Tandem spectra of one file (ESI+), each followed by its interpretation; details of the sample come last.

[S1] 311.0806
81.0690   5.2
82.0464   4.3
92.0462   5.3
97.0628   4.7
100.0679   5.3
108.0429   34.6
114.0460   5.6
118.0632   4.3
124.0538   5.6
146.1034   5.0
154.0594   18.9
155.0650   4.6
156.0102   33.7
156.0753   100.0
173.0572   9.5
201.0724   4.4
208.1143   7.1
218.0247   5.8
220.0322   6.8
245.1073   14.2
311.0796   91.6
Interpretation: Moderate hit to Sulfadimethoxine, COc1cc(NS(=O)(=O)c2ccc(N)cc2)nc(OC)n1; C12H14N4O4S as [M+H]+. The formula is firmer than the structure. Alternative with the same formula: Sulfadoxine (COc1ncnc(NS(=O)(=O)c2ccc(N)cc2)c1OC). Belongs to Benzene and substituted derivatives. It comes off at 2.9 min.
Assigned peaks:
311.0796 precursor
156.0753 C6H10N3O2+
156.0102 C6H6NO2S+
108.0429 C4H4N4+•

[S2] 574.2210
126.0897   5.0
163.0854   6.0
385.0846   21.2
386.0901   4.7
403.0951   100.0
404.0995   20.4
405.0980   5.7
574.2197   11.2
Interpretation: Unassigned. It comes off at 2.7 min.

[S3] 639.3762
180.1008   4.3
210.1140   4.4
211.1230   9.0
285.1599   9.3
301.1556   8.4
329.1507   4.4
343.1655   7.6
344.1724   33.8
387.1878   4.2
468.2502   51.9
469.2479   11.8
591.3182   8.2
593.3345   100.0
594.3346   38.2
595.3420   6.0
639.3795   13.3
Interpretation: C35H51N4O7+; most likely C35H50N4O7 as [M+H]+. No structure assigned. Likely class: Tetrapyrroles and derivatives. It comes off at 2.9 min.
Assigned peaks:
639.3795 precursor
593.3345 C33H45N4O6+ (C2H6O lost)
591.3182 C33H43N4O6+ (C2H8O lost)
468.2502 C26H34N3O5+
343.1655 C19H23N2O4+
285.1599 C17H21N2O2+
211.1230 C14H15N2+
180.1008 C10H14NO2+

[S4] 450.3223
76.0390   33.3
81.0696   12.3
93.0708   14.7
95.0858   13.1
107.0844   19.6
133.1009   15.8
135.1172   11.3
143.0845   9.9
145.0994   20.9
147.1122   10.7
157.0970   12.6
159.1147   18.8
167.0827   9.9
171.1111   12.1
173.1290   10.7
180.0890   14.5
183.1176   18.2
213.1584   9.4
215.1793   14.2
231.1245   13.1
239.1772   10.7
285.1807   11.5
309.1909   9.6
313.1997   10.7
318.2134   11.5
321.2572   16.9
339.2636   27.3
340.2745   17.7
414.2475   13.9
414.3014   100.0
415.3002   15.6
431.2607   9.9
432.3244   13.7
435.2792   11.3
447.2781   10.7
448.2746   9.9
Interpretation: Glycoursodeoxycholic acid, CC(CCC(=O)NCC(=O)O)C1CCC2C3C(O)CC4CC(O)CCC4(C)C3CCC12C or a close isomer (C26H43NO5, [M+H]+). Likely class: Steroids and steroid derivatives. It comes off at 3.7 min.
Candidates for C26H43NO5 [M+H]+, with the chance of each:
30% glycodeoxycholic acid, CC(CCC(=O)NCC(=O)O)C1CCC2C3CCC4CC(O)CCC4(C)C3CC(O)C12C
6% Glycoursodeoxycholic acid, CC(CCC(=O)NCC(=O)O)C1CCC2C3C(O)CC4CC(O)CCC4(C)C3CCC12C
64% other
Assigned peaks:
414.3014 C26H40NO3+ (2 H2O lost)
340.2745 C24H36O+•
321.2572 C24H33+
313.1997 C17H29O5+
239.1772 C18H23+
231.1245 C14H17NO2+•
215.1793 C16H23+
143.0845 C11H11+
135.1172 C10H15+
133.1009 C10H13+
107.0844 C8H11+
95.0858 C7H11+
81.0696 C6H9+
76.0390 C2H6NO2+

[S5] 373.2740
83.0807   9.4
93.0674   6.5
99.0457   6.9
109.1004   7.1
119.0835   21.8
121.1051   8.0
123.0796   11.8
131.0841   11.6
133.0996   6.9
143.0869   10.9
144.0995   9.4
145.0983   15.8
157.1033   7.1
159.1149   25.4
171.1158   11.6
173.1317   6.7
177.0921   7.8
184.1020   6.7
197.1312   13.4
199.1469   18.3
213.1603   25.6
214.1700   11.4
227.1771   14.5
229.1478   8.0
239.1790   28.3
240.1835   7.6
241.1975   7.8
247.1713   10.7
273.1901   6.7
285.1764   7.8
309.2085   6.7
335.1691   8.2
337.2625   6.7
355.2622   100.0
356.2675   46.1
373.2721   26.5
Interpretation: Composition C24H37O3+; not identified further. Likely class: Steroids and steroid derivatives. It comes off at 3.5 min.
Assigned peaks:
373.2721 precursor
355.2622 C24H35O2+ (H2O lost)
239.1790 C18H23+
227.1771 C17H23+
214.1700 C16H22+•
199.1469 C15H19+
197.1312 C15H17+
173.1317 C13H17+
171.1158 C13H15+
133.0996 C10H13+
131.0841 C10H11+
123.0796 C8H11O+
109.1004 C8H13+

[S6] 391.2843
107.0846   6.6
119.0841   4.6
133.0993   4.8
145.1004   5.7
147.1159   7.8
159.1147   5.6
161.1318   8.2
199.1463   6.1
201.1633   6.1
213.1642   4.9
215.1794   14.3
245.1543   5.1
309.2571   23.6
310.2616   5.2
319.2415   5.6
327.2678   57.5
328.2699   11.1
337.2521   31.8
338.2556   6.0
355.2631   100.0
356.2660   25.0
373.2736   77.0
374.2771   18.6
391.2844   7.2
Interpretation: [M+H]+ of C24H38O4. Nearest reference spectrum 12-Ketolithocholic acid, CC(CCC(=O)O)C1CCC2C3CCC4CC(O)CCC4(C)C3CC(=O)C12C; the fit is partial, so an isomer is as likely. Class: Lipids and lipid-like molecules > Steroids and steroid derivatives. It comes off at 3.7 min.
Assigned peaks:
391.2844 precursor
373.2736 C24H37O3+ (H2O lost)
355.2631 C24H35O2+ (2 H2O lost)
337.2521 C24H33O+ (3 H2O lost)
327.2678 C23H35O+ (CH2O2 + H2O lost)
319.2415 C24H31+ (H8O4 lost)
309.2571 C23H33+ (CH6O4 lost)
245.1543 C16H21O2+
215.1794 C16H23+
213.1642 C16H21+
201.1633 C15H21+
199.1463 C15H19+
161.1318 C12H17+
147.1159 C11H15+
145.1004 C11H13+
119.0841 C9H11+
107.0846 C8H11+

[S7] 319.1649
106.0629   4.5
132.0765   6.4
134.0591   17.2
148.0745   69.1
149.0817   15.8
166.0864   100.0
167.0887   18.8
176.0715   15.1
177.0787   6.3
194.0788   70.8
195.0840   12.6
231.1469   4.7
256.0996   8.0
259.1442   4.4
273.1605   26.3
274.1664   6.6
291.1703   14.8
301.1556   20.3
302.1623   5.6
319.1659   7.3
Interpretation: C17H23N2O4+; most likely C17H22N2O4 as [M+H]+. No structure assigned. It comes off at 2.8 min.
Assigned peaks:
319.1659 precursor
291.1703 C16H23N2O3+ (CO lost)
273.1605 C16H21N2O2+ (CH2O2 lost)
259.1442 C15H19N2O2+ (C2H4O2 lost)
231.1469 C14H19N2O+ (C3H4O3 lost)
166.0864 C9H12NO2+
148.0745 C9H10NO+
134.0591 C8H8NO+

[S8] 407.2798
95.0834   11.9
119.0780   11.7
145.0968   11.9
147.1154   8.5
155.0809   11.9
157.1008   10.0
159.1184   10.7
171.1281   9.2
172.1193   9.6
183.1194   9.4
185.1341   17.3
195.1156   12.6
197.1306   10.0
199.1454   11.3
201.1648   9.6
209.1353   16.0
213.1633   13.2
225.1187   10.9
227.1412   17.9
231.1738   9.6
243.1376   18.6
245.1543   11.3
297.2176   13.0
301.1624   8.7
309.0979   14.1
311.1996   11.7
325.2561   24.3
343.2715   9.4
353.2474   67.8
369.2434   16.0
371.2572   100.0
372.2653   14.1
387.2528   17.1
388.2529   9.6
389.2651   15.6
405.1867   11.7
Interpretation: Composition C24H39O5+; not identified further. Likely class: Steroids and steroid derivatives. It comes off at 3.0 min.
Candidates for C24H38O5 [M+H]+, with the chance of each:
6% 3-alpha-7-beta-12-keto, CC(CCC(=O)O)C1CCC2C3C(O)CC4CC(O)CCC4(C)C3CC(=O)C12C
4% 3alpha,12beta-Dihydroxy-11-oxo-5beta-cholan-24-oic Acid, CC(CCC(=O)O)C1CCC2C3CCC4CC(O)CCC4(C)C3C(=O)C(O)C12C
4% 7-Ketodeoxycholic acid, CC(CCC(=O)O)C1CCC2C3C(=O)CC4CC(O)CCC4(C)C3CC(O)C12C
86% other
Assigned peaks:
389.2651 C24H37O4+ (H2O lost)
372.2653 C24H36O3+•
371.2572 C24H35O3+ (2 H2O lost)
353.2474 C24H33O2+ (3 H2O lost)
311.1996 C21H27O2+ (C3H12O3 lost)
245.1543 C16H21O2+
231.1738 C16H23O+
213.1633 C16H21+
197.1306 C15H17+
195.1156 C15H15+
157.1008 C12H13+
147.1154 C11H15+

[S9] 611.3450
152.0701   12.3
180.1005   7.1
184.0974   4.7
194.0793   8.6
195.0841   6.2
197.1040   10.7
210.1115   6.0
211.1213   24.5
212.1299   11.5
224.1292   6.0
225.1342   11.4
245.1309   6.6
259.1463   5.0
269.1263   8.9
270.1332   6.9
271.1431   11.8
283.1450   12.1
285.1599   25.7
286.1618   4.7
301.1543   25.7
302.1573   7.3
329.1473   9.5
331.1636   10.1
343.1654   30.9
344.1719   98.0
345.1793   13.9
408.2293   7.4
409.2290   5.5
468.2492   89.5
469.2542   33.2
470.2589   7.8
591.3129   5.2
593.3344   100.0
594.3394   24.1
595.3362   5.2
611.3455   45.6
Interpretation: C33H47N4O7+; most likely C33H46N4O7 as [M+H]+. No structure assigned. Likely class: Tetrapyrroles and derivatives. It comes off at 2.8 min.
Candidates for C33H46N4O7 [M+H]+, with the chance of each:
6% CCC1C(C=C2NC(Cc3[nH]c(CC4NC(=O)C(C(C)O)=C4C)c(C)c3CCC(=O)O)=C(CCC(=O)O)C2C)NC(=O)C1C
6% CC=C1C(O)NC(Cc2[nH]c(C=c3[nH]c(=C(O)C4NC(=O)C(C)C4CC)c(C)c3CCC(=O)O)c(CCC(=O)O)c2C)C1C
88% other
Assigned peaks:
611.3455 precursor
593.3344 C33H45N4O6+ (H2O lost)
408.2293 C24H30N3O3+
345.1793 C19H25N2O4+
344.1719 C19H24N2O4+•
343.1654 C19H23N2O4+
331.1636 C18H23N2O4+
329.1473 C18H21N2O4+
301.1543 C17H21N2O3+
285.1599 C17H21N2O2+
271.1431 C16H19N2O2+
270.1332 C13H20NO5+
269.1263 C16H17N2O2+
259.1463 C20H19+
245.1309 C19H17+
225.1342 C10H17N4O2+
212.1299 C14H16N2+•
211.1213 C14H15N2+
210.1115 C11H16NO3+
197.1040 C10H15NO3+•
180.1005 C10H14NO2+
152.0701 C8H10NO2+

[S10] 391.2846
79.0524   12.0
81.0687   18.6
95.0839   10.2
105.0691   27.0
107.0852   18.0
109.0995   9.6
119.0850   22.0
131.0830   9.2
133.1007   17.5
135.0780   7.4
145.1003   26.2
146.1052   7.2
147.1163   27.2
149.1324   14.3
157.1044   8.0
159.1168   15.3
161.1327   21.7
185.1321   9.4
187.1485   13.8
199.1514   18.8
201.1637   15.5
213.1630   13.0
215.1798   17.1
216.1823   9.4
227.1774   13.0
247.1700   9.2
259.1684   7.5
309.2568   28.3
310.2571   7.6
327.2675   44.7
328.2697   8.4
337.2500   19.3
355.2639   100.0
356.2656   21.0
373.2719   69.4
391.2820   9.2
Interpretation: Level 3: C24H38O4 | [M+H]+ | 12-Ketolithocholic acid or isomer | CC(CCC(=O)O)C1CCC2C3CCC4CC(O)CCC4(C)C3CC(=O)C12C. Compound class: Steroids and steroid derivatives. It comes off at 3.7 min.
Assigned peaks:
391.2820 precursor
373.2719 C24H37O3+ (H2O lost)
355.2639 C24H35O2+ (2 H2O lost)
337.2500 C24H33O+ (3 H2O lost)
327.2675 C23H35O+ (CH2O2 + H2O lost)
309.2568 C23H33+ (CH6O4 lost)
259.1684 C17H23O2+
227.1774 C17H23+
215.1798 C16H23+
213.1630 C16H21+
201.1637 C15H21+
187.1485 C14H19+
185.1321 C14H17+
161.1327 C12H17+
159.1168 C12H15+
149.1324 C11H17+
147.1163 C11H15+
145.1003 C11H13+
133.1007 C10H13+
119.0850 C9H11+
107.0852 C8H11+
105.0691 C8H9+

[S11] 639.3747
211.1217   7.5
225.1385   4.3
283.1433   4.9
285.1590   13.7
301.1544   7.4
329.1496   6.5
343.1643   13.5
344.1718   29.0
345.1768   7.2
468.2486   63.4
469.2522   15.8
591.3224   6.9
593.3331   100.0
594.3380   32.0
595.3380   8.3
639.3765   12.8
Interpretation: C35H51N4O7+; most likely C35H50N4O7 as [M+H]+. No structure assigned. Likely class: Tetrapyrroles and derivatives. It comes off at 3.0 min.
Assigned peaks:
639.3765 precursor
593.3331 C33H45N4O6+ (C2H6O lost)
468.2486 C26H34N3O5+
344.1718 C19H24N2O4+•
343.1643 C19H23N2O4+
329.1496 C18H21N2O4+
301.1544 C17H21N2O3+
285.1590 C17H21N2O2+
283.1433 C17H19N2O2+
225.1385 C15H17N2+
211.1217 C14H15N2+

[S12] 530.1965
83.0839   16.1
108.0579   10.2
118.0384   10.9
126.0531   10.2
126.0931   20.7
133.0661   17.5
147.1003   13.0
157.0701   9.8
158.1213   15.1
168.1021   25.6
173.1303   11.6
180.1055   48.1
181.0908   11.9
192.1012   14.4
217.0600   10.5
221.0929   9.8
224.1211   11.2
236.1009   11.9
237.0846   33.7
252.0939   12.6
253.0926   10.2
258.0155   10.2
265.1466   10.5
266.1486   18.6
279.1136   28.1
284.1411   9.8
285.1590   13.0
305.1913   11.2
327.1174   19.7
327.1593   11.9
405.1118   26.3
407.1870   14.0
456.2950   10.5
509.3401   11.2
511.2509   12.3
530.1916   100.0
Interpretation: Not annotated. It comes off at 2.9 min.

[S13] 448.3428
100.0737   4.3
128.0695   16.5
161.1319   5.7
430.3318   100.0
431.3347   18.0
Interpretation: Composition C27H46NO4+; not identified further. Likely class: Steroids and steroid derivatives. It comes off at 2.9 min.
Assigned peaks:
430.3318 C27H44NO3+ (H2O lost)
161.1319 C12H17+
128.0695 C6H10NO2+

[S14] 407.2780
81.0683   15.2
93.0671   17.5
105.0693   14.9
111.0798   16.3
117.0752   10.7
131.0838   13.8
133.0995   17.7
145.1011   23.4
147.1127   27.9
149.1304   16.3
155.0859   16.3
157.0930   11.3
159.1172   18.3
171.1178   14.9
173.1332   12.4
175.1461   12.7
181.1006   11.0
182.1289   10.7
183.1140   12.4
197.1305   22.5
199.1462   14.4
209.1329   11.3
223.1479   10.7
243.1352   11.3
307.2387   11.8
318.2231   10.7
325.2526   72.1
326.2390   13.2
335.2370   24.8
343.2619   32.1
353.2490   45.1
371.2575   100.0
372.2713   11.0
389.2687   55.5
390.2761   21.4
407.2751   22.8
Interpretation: Composition C24H39O5+; not identified further. Likely class: Steroids and steroid derivatives. It comes off at 3.2 min.
Assigned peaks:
407.2751 precursor
390.2761 C24H38O4+•
389.2687 C24H37O4+ (H2O lost)
371.2575 C24H35O3+ (2 H2O lost)
343.2619 C23H35O2+ (CH2O2 + H2O lost)
335.2370 C24H31O+ (H8O4 lost)
325.2526 C23H33O+ (CH6O4 lost)
223.1479 C17H19+
209.1329 C16H17+
199.1462 C15H19+
197.1305 C15H17+
181.1006 C14H13+
159.1172 C12H15+
155.0859 C12H11+
145.1011 C11H13+
111.0798 C7H11O+
105.0693 C8H9+

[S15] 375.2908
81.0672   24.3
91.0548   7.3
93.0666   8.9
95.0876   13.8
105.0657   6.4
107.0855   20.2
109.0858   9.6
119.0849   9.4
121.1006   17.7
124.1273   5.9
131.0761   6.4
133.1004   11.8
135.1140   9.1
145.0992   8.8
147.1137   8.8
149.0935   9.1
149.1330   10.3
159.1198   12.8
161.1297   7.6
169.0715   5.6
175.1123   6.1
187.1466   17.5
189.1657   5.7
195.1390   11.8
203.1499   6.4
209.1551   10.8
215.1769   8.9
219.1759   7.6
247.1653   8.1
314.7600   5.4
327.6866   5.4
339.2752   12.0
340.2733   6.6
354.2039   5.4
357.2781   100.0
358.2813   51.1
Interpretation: Composition C24H39O3+; not identified further. Likely class: Steroids and steroid derivatives. It comes off at 3.8 min.
Assigned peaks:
357.2781 C24H37O2+ (H2O lost)
187.1466 C14H19+
133.1004 C10H13+
121.1006 C9H13+
119.0849 C9H11+
107.0855 C8H11+
91.0548 C7H7+

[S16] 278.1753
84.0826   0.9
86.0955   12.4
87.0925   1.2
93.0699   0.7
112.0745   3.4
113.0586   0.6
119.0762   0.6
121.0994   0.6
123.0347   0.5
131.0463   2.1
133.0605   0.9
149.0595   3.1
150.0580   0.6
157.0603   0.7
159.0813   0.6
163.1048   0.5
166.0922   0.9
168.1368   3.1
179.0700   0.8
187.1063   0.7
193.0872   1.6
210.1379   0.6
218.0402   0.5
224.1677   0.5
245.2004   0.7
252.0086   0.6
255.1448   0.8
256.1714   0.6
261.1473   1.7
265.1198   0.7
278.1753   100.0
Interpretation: C16H24NO3+; most likely C16H23NO3 as [M+H]+. No structure assigned. It comes off at 3.0 min.
Candidates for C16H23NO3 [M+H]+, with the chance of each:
10% O=C(CCCCc1ccc(O)c(O)c1)N1CCCCC1
90% other
Assigned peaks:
278.1753 precursor
261.1473 C16H21O3+ (NH3 lost)
179.0700 C10H11O3+ (C6H13N lost)
168.1368 C10H18NO+
149.0595 C9H9O2+
113.0586 C6H9O2+
112.0745 C6H10NO+
93.0699 C7H9+
86.0955 C5H12N+

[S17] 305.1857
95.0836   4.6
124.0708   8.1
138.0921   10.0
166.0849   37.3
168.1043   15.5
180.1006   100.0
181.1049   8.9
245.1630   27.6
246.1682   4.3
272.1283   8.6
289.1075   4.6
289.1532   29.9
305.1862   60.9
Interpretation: Composition C17H25N2O3+; not identified further. It comes off at 2.8 min.
Assigned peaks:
305.1862 precursor
289.1532 C16H21N2O3+ (CH4 lost)
245.1630 C15H21N2O+ (C2H4O2 lost)
180.1006 C10H14NO2+
166.0849 C9H12NO2+

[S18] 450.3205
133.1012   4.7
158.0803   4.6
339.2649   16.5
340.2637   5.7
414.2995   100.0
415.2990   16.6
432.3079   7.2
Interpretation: Glycoursodeoxycholic acid, CC(CCC(=O)NCC(=O)O)C1CCC2C3C(O)CC4CC(O)CCC4(C)C3CCC12C or a close isomer (C26H43NO5, [M+H]+). Likely class: Steroids and steroid derivatives. It comes off at 3.6 min.
Assigned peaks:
432.3079 C26H42NO4+ (H2O lost)
414.2995 C26H40NO3+ (2 H2O lost)
340.2637 C23H34NO+
339.2649 C24H35O+
158.0803 C7H12NO3+
133.1012 C10H13+

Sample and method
Organism or sample type: Homo sapiens
Acquired on: maXis
Sample: material: feces; extract: methanol-water (1:1); clinical group: liver cirrhosis; method: reverse phase C18, ESI positive, maXis II
Dataset: twin study
Repository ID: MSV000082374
